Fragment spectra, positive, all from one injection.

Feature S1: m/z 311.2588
79.055 149 C6H7+
81.071 710 C6H9+
82.073 47
83.086 247 C6H11+
93.072 143
95.086 999 C7H11+
96.089 77
97.066 43 C6H9O+
97.102 155 C7H13+
107.086 87 C8H11+
109.102 437 C8H13+
110.104 53
111.116 90 C8H15+
121.102 241 C9H13+
123.118 183 C9H15+
135.117 205 C10H15+
137.133 176 C10H17+
149.132 147 C11H17+
151.147 74
233.225 122
234.230 53
251.239 81 C17H31O+ loss of C2H4O2
What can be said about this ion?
Ion formula C19H35O3+; adduct and structure open. Likely class: Fatty Acyls. Estimated probability 1.00. Eluted at 4.9 min.

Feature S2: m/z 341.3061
79.055 333 C6H7+
81.071 845 C6H9+
83.086 421 C6H11+
87.045 416 C4H7O2+
93.071 515 C7H9+
95.087 999 C7H11+
97.102 326 C7H13+
107.086 343 C8H11+
109.102 677 C8H13+
121.102 834 C9H13+
123.118 358 C9H15+
133.102 265 C10H13+
135.118 668 C10H15+
137.133 235 C10H17+
147.117 349 C11H15+
149.133 312 C11H17+
161.133 261 C12H17+
175.149 285 C13H19+
287.274 687 C21H35+ loss of 3 H2O
305.285 478 C21H37O+ loss of 2 H2O
323.295 970 C21H39O2+ loss of H2O
324.299 213
Best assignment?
Likely formula C21H40O3 ([M+H]+, ion C21H41O3+). Estimated probability 0.98. Eluted at 5.1 min.
Structure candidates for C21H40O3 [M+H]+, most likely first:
  henicosa-12,15-diene-1,2,4-triol, CCCCCC=CCC=CCCCCCCCC(O)CC(O)CO, p=0.27
  henicosa-12,15-diene-1,2,3-triol, CCCCCC=CCC=CCCCCCCCCC(O)C(O)CO, p=0.05
  none of these, p=0.68

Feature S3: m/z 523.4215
83.085 59 C6H11+
85.102 110 C6H13+
89.060 999
90.066 49
95.086 54 C7H11+
97.101 48 C7H13+
99.117 70 C7H15+
113.135 77
117.091 58 C6H13O2+
127.148 49 C9H19+
133.086 783
134.091 62
141.165 47 C10H21+
177.113 324
197.227 55 C14H29+
239.151 79 C10H23O6+
285.276 110
327.200 217 C14H31O8+
347.291 43
463.306 68
521.413 54
523.422 74 precursor
Identity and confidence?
Likely formula C28H58O8 ([M+H]+, ion C28H59O8+). Estimated probability 0.93. Eluted at 5.4 min.
Structure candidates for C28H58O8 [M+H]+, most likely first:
  CCCCCCCCCCCCCCOCCOCCOCCOCCOCCOCCOCCO, p=0.45
  none of these, p=0.55

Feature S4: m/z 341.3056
79.055 267 C6H7+
81.070 776 C6H9+
83.086 335 C6H11+
87.045 356
91.054 210 C7H7+
93.070 357 C7H9+
95.086 999 C7H11+
97.102 326 C7H13+
107.086 294 C8H11+
109.101 426 C8H13+
121.102 818 C9H13+
123.117 336 C9H15+
133.101 268 C10H13+
135.117 553 C10H15+
137.132 183 C10H17+
149.133 217 C11H17+
151.148 165 C11H19+
161.133 257 C12H17+
287.274 661
288.278 153
305.285 403
323.295 773 C21H39O2+ loss of H2O
What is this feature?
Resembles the [M+H]+ spectrum of MG 18:2 (m/z 355.2843); the precursor differs by +H2 -O. (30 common, 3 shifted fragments) Ion C21H41O3+, neutral C21H40O3. The scaffold is a hypothesis. Eluted at 5.1 min.

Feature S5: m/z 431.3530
81.070 20
83.086 40
95.086 25
109.101 20
111.082 23
123.081 29
151.076 999 C9H11O2+
152.079 83
165.092 28
175.114 22
177.091 44 C11H13O2+
191.107 70 C12H15O2+
203.108 44 C13H15O2+
205.123 83 C13H17O2+
217.123 45 C14H17O2+
221.118 158 C13H17O3+
231.141 59
293.284 35
413.341 78 C28H45O2+ loss of H2O
414.344 30
429.337 22
431.353 665 precursor
Identity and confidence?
Ion formula C28H47O3+; adduct and structure open. Likely class: Prenol lipids. Estimated probability 1.00. Eluted at 5.4 min.

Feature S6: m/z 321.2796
79.055 85 C6H7+
81.035 46
81.070 241 C6H9+
83.050 31 C5H7O+
83.087 39 C6H11+
87.044 131 C4H7O2+
91.055 84 C7H7+
93.070 96 C7H9+
95.048 37 C6H7O+
95.086 255 C7H11+
107.086 80 C8H11+
109.103 102
113.060 140 C6H9O2+
121.102 98 C9H13+
123.118 51 C9H15+
133.102 69 C10H13+
135.118 63 C10H15+
137.134 36
147.119 41
163.148 38 C12H19+
303.270 39 C21H35O+ loss of H2O
321.279 999 precursor
Annotation?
Ion formula C21H37O2+; adduct and structure open. Estimated probability 1.00. Eluted at 5.2 min.

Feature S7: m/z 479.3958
81.072 27
85.103 124
89.061 999
90.059 22
91.076 29
99.118 70 C7H15+
111.116 64
113.134 27
125.133 23
133.086 630
134.092 22
141.166 61
155.179 31
177.114 196
178.116 40
195.122 37
197.231 76
239.150 31
283.176 210 C12H27O7+
284.176 39
285.278 84 C18H37O2+
477.376 43
Identity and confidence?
Likely formula C26H54O7 ([M+H]+, ion C26H55O7+). Likely class: Organooxygen compounds. Estimated probability 0.97. Eluted at 5.5 min.
Structure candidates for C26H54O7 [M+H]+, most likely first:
  3,6,9,12,15,18-Hexaoxadotriacontan-1-ol, CCCCCCCCCCCCCCOCCOCCOCCOCCOCCOCCO, p=0.47
  none of these, p=0.53

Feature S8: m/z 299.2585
81.070 250 C6H9+
83.086 257 C6H11+
95.086 242 C7H11+
97.102 301 C7H13+
107.086 129 C8H11+
109.102 203 C8H13+
111.117 212 C8H15+
123.117 232 C9H15+
125.132 111 C9H17+
133.101 91 C10H13+
141.128 999 C9H17O+
165.128 90
179.143 81
193.159 81
235.243 130 C17H31+ loss of CH2O2 + H2O
245.227 294 C18H29+ loss of 3 H2O
253.253 620 C17H33O+ loss of CH2O2
254.255 89
263.237 342 C18H31O+ loss of 2 H2O
281.247 279 C18H33O2+ loss of H2O
282.278 81
299.258 794 precursor
Annotation?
Ion formula C18H35O3+; adduct and structure open. Estimated probability 1.00. Eluted at 5.2 min.

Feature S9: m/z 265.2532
81.070 232 C6H9+
83.086 178 C6H11+
93.069 56 C7H9+
95.086 277 C7H11+
97.067 56
97.102 199 C7H13+
107.085 88 C8H11+
109.102 140 C8H13+
111.116 47 C8H15+
121.102 213 C9H13+
123.115 52
135.118 189 C10H15+
137.133 84 C10H17+
139.113 42 C9H15O+
149.131 100
151.149 42 C11H19+
163.149 94 C12H19+
165.167 41
177.162 54
247.242 540 C18H31+ loss of H2O
248.241 43
265.254 999 precursor
What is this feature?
Ion formula C18H33O+; adduct and structure open. Likely class: Fatty Acyls. Estimated probability 1.00. Eluted at 5.0 min.

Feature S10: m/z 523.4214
83.086 45 C6H11+
85.102 137 C6H13+
87.046 39
89.060 999
99.117 68 C7H15+
107.072 56 C4H11O3+
111.117 41 C8H15+
113.132 94
127.148 52 C9H19+
133.087 828
134.090 44
141.165 53 C10H21+
177.113 399
197.226 105 C14H29+
221.142 52
239.151 68
283.172 51
283.265 47 C18H35O2+
285.275 40
327.201 162 C14H31O8+
521.427 36
523.417 89 precursor
What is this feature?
Likely formula C28H58O8 ([M+H]+, ion C28H59O8+). Likely class: Organooxygen compounds. Estimated probability 0.94. Eluted at 5.4 min.
Structure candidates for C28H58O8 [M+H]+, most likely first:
  CCCCCCCCCCCCCCOCCOCCOCCOCCOCCOCCOCCO, p=0.45
  none of these, p=0.55

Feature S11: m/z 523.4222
83.088 59
85.101 187 C6H13+
87.046 68
89.060 999
97.102 95 C7H13+
99.119 55
107.072 66 C4H11O3+
113.134 108 C8H17+
127.149 70 C9H19+
133.087 779
161.117 53 C8H17O3+
177.113 361
197.229 74
239.149 55 C10H23O6+
241.255 50
283.179 68
283.263 53 C18H35O2+
285.281 88 C18H37O2+
327.202 168 C14H31O8+
345.280 56
521.420 54
523.423 115
What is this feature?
Likely formula C28H58O8 ([M+H]+, ion C28H59O8+). Estimated probability 0.93. Eluted at 5.4 min.
Structure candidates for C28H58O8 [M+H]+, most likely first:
  CCCCCCCCCCCCCCOCCOCCOCCOCCOCCOCCOCCO, p=0.45
  none of these, p=0.55

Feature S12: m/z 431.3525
95.086 30
97.101 29
109.103 26
123.082 48 C8H11O+
151.076 999 C9H11O2+
152.079 74
165.092 43 C10H13O2+
177.094 41
191.108 51 C12H15O2+
203.103 48
205.122 49 C13H17O2+
217.122 33
221.117 115 C13H17O3+
222.120 23
231.139 56 C15H19O2+
293.284 28
413.342 73 C28H45O2+ loss of H2O
414.344 35
431.352 574 precursor
Identity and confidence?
Ion formula C28H47O3+; adduct and structure open. Estimated probability 1.00. Eluted at 5.4 min.

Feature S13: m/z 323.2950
79.055 412 C6H7+
81.070 689 C6H9+
83.086 193 C6H11+
87.046 300
91.054 182 C7H7+
93.071 297 C7H9+
95.086 505 C7H11+
97.102 263 C7H13+
99.044 124 C5H7O2+
105.069 115 C8H9+
107.086 230 C8H11+
109.103 179
121.101 303 C9H13+
123.117 173 C9H15+
133.100 143
135.118 346 C10H15+
137.133 158 C10H17+
149.132 176 C11H17+
247.243 170 C18H31+ loss of C3H8O2
287.273 351 C21H35+ loss of 2 H2O
305.282 199
323.294 999 precursor
What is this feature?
Ion formula C21H39O2+; adduct and structure open. Estimated probability 1.00. Eluted at 5.1 min.

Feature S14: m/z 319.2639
79.054 70 C6H7+
81.070 91 C6H9+
87.045 192 C4H7O2+
89.060 75
91.056 60
93.070 112 C7H9+
95.050 204 C6H7O+
95.085 99 C7H11+
107.086 67 C8H11+
109.101 73 C8H13+
113.060 999 C6H9O2+
114.062 60
121.101 78 C9H13+
131.087 51 C10H11+
133.100 60
145.101 54 C11H13+
163.147 71
183.138 61 C11H19O2+
223.168 102
245.225 59
301.255 62 C21H33O+ loss of H2O
319.263 159 precursor
Best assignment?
Ion formula C21H35O2+; adduct and structure open. Estimated probability 1.00. Eluted at 5.0 min.

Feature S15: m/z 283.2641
81.070 788 C6H9+
83.085 916 C6H11+
85.102 421 C6H13+
95.086 812 C7H11+
97.066 455 C6H9O+
97.102 754 C7H13+
107.085 354 C8H11+
109.101 604 C8H13+
111.080 717 C7H11O+
111.117 357 C8H15+
123.116 634 C9H15+
135.118 543 C10H15+
139.112 567 C9H15O+
141.128 592 C9H17O+
149.135 530
153.129 302
167.142 334
177.164 320
191.180 305
247.243 999 C18H31+ loss of 2 H2O
248.244 470
265.249 989
What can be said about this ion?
Ion formula C18H35O2+; adduct and structure open. Estimated probability 1.00. Eluted at 5.2 min.

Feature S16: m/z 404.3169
79.058 23
81.035 24
84.043 29
86.064 23
87.046 29
91.054 22 C7H7+
93.070 27 C7H9+
95.087 40 C7H11+
105.073 26
110.061 70 C6H8NO+
123.117 33 C9H15+
124.078 21
138.093 44 C8H12NO+
150.091 79 C9H12NO+
166.089 38
178.087 178 C10H12NO2+
179.090 30
318.281 33 C21H36NO+ loss of C4H6O2
344.302 24
358.309 67
386.306 109 C25H40NO2+ loss of H2O
404.317 999 precursor
What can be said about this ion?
Ion formula C25H42NO3+; adduct and structure open. Estimated probability 0.95. Eluted at 5.1 min.
Structure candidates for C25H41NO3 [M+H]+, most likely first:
  CC(=O)C1CCC2C3CCC4CC(O)C(N5CCOCC5)CC4(C)C3CCC12C, p=0.14
  COCC12CCC(C)(O)CC1CCC1C3CCC(C4(C)C=CON4)C3(C)CCC12, p=0.03
  none of these, p=0.83

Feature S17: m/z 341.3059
79.055 244 C6H7+
81.070 893 C6H9+
83.086 351 C6H11+
87.044 281
93.070 333 C7H9+
95.086 999 C7H11+
97.102 369 C7H13+
107.086 329 C8H11+
109.102 640 C8H13+
111.117 199 C8H15+
119.086 204 C9H11+
121.101 749 C9H13+
123.117 347 C9H15+
133.102 316 C10H13+
135.118 610 C10H15+
147.117 257 C11H15+
149.134 236 C11H17+
161.133 253 C12H17+
175.150 233
287.274 730
305.284 466
323.295 958 C21H39O2+ loss of H2O
Identity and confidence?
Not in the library, but it fragments like MG 18:2 offset by -13.9793 = +H2 -O. (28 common, 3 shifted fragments) That gives C21H40O3 ([M+H]+). Treat the relationship as a lead only. Eluted at 5.1 min.

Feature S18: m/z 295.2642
79.056 43
81.070 40
83.086 41 C6H11+
87.046 122
91.055 55 C7H7+
93.070 64 C7H9+
95.050 109 C6H7O+
95.086 60 C7H11+
97.103 38
107.084 73
109.085 28
109.103 30
113.060 999 C6H9O2+
115.063 37
133.102 33
137.099 37
167.141 31
204.026 25
225.038 29
277.241 35
278.214 35
295.265 840 precursor
Identity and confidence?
Ion formula C19H35O2+; adduct and structure open. Estimated probability 0.99. Eluted at 5.3 min.
Structure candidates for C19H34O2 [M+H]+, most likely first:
  tridecyl (2E,4E)-hexa-2,4-dienoate, CC=CC=CC(=O)OCCCCCCCCCCCCC, p=0.13
  none of these, p=0.87

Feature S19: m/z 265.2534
79.055 35 C6H7+
81.071 132 C6H9+
83.086 149 C6H11+
93.070 91 C7H9+
95.085 134 C7H11+
97.101 183 C7H13+
107.086 103 C8H11+
109.101 107 C8H13+
111.116 70 C8H15+
121.102 123 C9H13+
123.117 65 C9H15+
125.133 40 C9H17+
135.118 139 C10H15+
137.134 55
149.132 77 C11H17+
151.149 43 C11H19+
163.149 68 C12H19+
169.158 26 C11H21O+ loss of C7H12
177.165 49 C13H21+ loss of C5H12O
247.242 436 C18H31+ loss of H2O
248.244 40
265.253 999 precursor
Best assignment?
Ion formula C18H33O+; adduct and structure open. Estimated probability 1.00. Eluted at 5.0 min.

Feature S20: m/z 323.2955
79.055 221 C6H7+
81.070 549 C6H9+
83.085 221 C6H11+
87.044 270 C4H7O2+
91.055 119 C7H7+
93.071 254 C7H9+
95.086 656 C7H11+
97.101 289 C7H13+
105.070 110 C8H9+
107.086 227 C8H11+
109.102 386 C8H13+
121.102 423 C9H13+
123.117 212 C9H15+
133.102 173 C10H13+
135.117 243 C10H15+
147.118 110 C11H15+
149.134 187 C11H17+
161.133 185 C12H17+
175.150 129
287.272 250
305.286 166 C21H37O+ loss of H2O
323.296 999 precursor
Best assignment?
Ion formula C21H39O2+; adduct and structure open. Estimated probability 1.00. Eluted at 5.1 min.

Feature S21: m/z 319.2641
79.054 130 C6H7+
81.070 139 C6H9+
87.044 263 C4H7O2+
91.055 72 C7H7+
93.071 96 C7H9+
95.050 259 C6H7O+
95.087 80
105.071 72 C8H9+
107.085 55 C8H11+
109.102 71 C8H13+
113.060 999 C6H9O2+
114.066 57
119.086 60 C9H11+
121.101 66 C9H13+
131.087 59 C10H11+
133.100 55
135.116 60 C10H15+
145.102 61 C11H13+
163.148 61 C12H19+
173.132 47
223.171 90 C14H23O2+ loss of C7H12
319.265 152 precursor
Identity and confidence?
Ion formula C21H35O2+; adduct and structure open. Estimated probability 1.00. Eluted at 5.0 min.

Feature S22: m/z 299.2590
81.070 321 C6H9+
83.086 224 C6H11+
95.086 219 C7H11+
97.102 316 C7H13+
107.086 144 C8H11+
109.101 187 C8H13+
111.117 226 C8H15+
123.118 242 C9H15+
125.134 96 C9H17+
133.102 86 C10H13+
137.133 81 C10H17+
141.128 922 C9H17O+
147.117 90 C11H15+
151.113 81 C10H15O+
235.242 164 C17H31+ loss of CH2O2 + H2O
245.227 265 C18H29+ loss of 3 H2O
253.253 700 C17H33O+ loss of CH2O2
254.256 114
263.238 320 C18H31O+ loss of 2 H2O
281.249 338 C18H33O2+ loss of H2O
282.278 199
299.259 999 precursor
Best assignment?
Ion formula C18H35O3+; adduct and structure open. Estimated probability 1.00. Eluted at 5.1 min.

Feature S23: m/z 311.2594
81.071 727 C6H9+
83.087 206 C6H11+
93.072 130
95.086 999 C7H11+
96.090 86
97.067 53
97.102 83 C7H13+
107.086 54 C8H11+
109.102 495 C8H13+
110.104 64
111.117 90 C8H15+
121.102 256 C9H13+
123.117 192 C9H15+
135.118 235 C10H15+
137.133 154 C10H17+
149.134 114 C11H17+
151.147 68
163.150 61
233.227 137 C17H29+ loss of C2H6O3
251.238 130 C17H31O+ loss of C2H4O2
292.264 151
311.262 53 precursor
Annotation?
Ion formula C19H35O3+; adduct and structure open. Estimated probability 1.00. Eluted at 4.9 min.

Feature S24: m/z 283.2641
81.071 366 C6H9+
83.086 558 C6H11+
85.102 425 C6H13+
93.071 234 C7H9+
95.086 419 C7H11+
97.065 287 C6H9O+
97.102 486 C7H13+
107.086 238 C8H11+
109.102 259 C8H13+
111.081 280 C7H11O+
111.117 239 C8H15+
121.102 374 C9H13+
125.096 313 C8H13O+
135.117 490 C10H15+
139.113 411 C9H15O+
149.133 457 C11H17+
153.128 368 C10H17O+
163.149 352
167.144 307 C11H19O+
177.165 289
247.243 999 C18H31+ loss of 2 H2O
265.254 727 C18H33O+ loss of H2O
Best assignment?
Ion formula C18H35O2+; adduct and structure open. Estimated probability 1.00. Eluted at 5.0 min.

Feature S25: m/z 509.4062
85.101 83 C6H13+
89.060 999
90.065 42
97.100 60
99.116 85
107.069 64
113.131 56
117.093 83
127.148 45 C9H19+
131.069 48
133.087 771
134.088 44
177.113 360
183.211 66 C13H27+
221.139 97
227.237 57 C15H31O+
239.150 62 C10H23O6+
271.267 105
283.177 62 C12H27O7+
327.203 191 C14H31O8+
507.294 204
509.406 69 precursor
What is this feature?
Likely formula C27H56O8 ([M+H]+, ion C27H57O8+). Likely class: Organooxygen compounds. Estimated probability 0.95. Eluted at 5.0 min.
Structure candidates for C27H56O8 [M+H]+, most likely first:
  CCCCCCCCCCCCCOCCOCCOCCOCCOCCOCCOCCO, p=0.13
  CC(C)CCCCCCCCCCOCCOCCOCCOCCOCCOCCOCCO, p=0.09
  none of these, p=0.78

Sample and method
Organism: Homo sapiens
Mass spectrometer: maXis
Preparation in this study: Swab heads extracted with 90% ethanol, sonicated, dried and resuspended; RP-HPLC (Kinetex C18) with Bruker Impact HD qTOF, positive ESI, data-dependent MS/MS, 13 min gradient.
Method: RP C18 LC-MS/MS positive, maXis qTOF
Extract: 90% ethanol
Material: feces (swab extract)
Title: AMG 500 antibiotics 09222016
MassIVE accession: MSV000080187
